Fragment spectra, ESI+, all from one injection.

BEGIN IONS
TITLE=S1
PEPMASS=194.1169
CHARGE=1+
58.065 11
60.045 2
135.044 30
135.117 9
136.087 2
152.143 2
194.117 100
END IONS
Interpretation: Composition C11H16NO2+; not identified further. Confidence 1.00. Observed at 11.9 min.
Peak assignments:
m/z 58.065 C3H8N+
m/z 60.045 C2H6NO+
m/z 135.044 C8H7O2+
m/z 135.117 C10H15+
m/z 194.117 C11H16NO2+ precursor
Ranked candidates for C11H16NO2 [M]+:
0.30 (4-carboxyphenyl)methyl-trimethylazanium, C[N+](C)(C)Cc1ccc(C(=O)O)cc1
0.70 none of these

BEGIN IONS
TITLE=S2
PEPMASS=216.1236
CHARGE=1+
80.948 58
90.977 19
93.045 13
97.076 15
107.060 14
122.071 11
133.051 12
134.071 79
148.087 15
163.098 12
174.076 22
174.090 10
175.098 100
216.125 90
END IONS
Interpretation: Composition C11H14N5+; not identified further. Confidence 0.95. Observed at 10.9 min.
Peak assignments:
m/z 93.045 C5H5N2+
m/z 97.076 C5H9N2+
m/z 107.060 C6H7N2+
m/z 122.071 C6H8N3+
m/z 133.051 C6H5N4+
m/z 134.071 C7H8N3+
m/z 148.087 C8H10N3+
m/z 163.098 C8H11N4+
m/z 174.076 C8H8N5+
m/z 174.090 C9H10N4+•
m/z 175.098 C9H11N4+
m/z 216.125 C11H14N5+ precursor

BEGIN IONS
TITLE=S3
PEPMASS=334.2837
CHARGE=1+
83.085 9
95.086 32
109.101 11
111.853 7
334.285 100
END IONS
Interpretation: Composition C20H36N3O+; not identified further. Confidence 0.96. Observed at 10.4 min.
Peak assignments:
m/z 83.085 C6H11+
m/z 95.086 C7H11+
m/z 109.101 C8H13+
m/z 334.285 C20H36N3O+ precursor
Ranked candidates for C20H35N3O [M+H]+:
0.28 CN1C(=O)C(CCC2CCCCC2)(CC2(C)CCCCC2)N=C1N
0.13 N,N-bis(cyanomethyl)hexadecanamide, CCCCCCCCCCCCCCCC(=O)N(CC#N)CC#N
0.05 CN1C(=O)C(CCCC2CCCCC2)(CC2CCCCC2)N=C1N
0.04 CC1CCCC(CC2(CCC3CCCCC3)N=C(N)N(C)C2=O)C1
0.04 CCC=C(C)CCC=C(C)CCCn1cc(COCCCC)nn1
0.46 none of these

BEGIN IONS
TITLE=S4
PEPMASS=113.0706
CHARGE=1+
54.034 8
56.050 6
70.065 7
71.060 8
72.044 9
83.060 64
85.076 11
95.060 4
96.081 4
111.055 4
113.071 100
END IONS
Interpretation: Composition C5H9N2O+; not identified further. Confidence 1.00. Observed at 11.4 min.
Peak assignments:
m/z 54.034 C3H4N+
m/z 56.050 C3H6N+
m/z 70.065 C4H8N+
m/z 71.060 C3H7N2+
m/z 72.044 C3H6NO+
m/z 83.060 C4H7N2+
m/z 85.076 C4H9N2+
m/z 95.060 C5H7N2+
m/z 113.071 C5H9N2O+ precursor

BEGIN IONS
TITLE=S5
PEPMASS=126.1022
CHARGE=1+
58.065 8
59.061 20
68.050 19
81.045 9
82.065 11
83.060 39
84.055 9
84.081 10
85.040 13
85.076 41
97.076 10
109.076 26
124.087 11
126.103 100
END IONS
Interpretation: Composition C6H12N3+; not identified further. Confidence 1.00. Observed at 10.7 min.
Peak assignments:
m/z 58.065 C3H8N+
m/z 59.061 C2H7N2+
m/z 68.050 C4H6N+
m/z 81.045 C4H5N2+
m/z 82.065 C5H8N+
m/z 83.060 C4H7N2+
m/z 84.055 C3H6N3+
m/z 84.081 C5H10N+
m/z 85.076 C4H9N2+
m/z 97.076 C5H9N2+
m/z 109.076 C6H9N2+
m/z 126.103 C6H12N3+ precursor

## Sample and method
Organism: Ovis aries
Instrument: Q Exactive
Material: feces
Method: LC-MS/MS, Q Exactive, DDA
Extract: 50% methanol
Project: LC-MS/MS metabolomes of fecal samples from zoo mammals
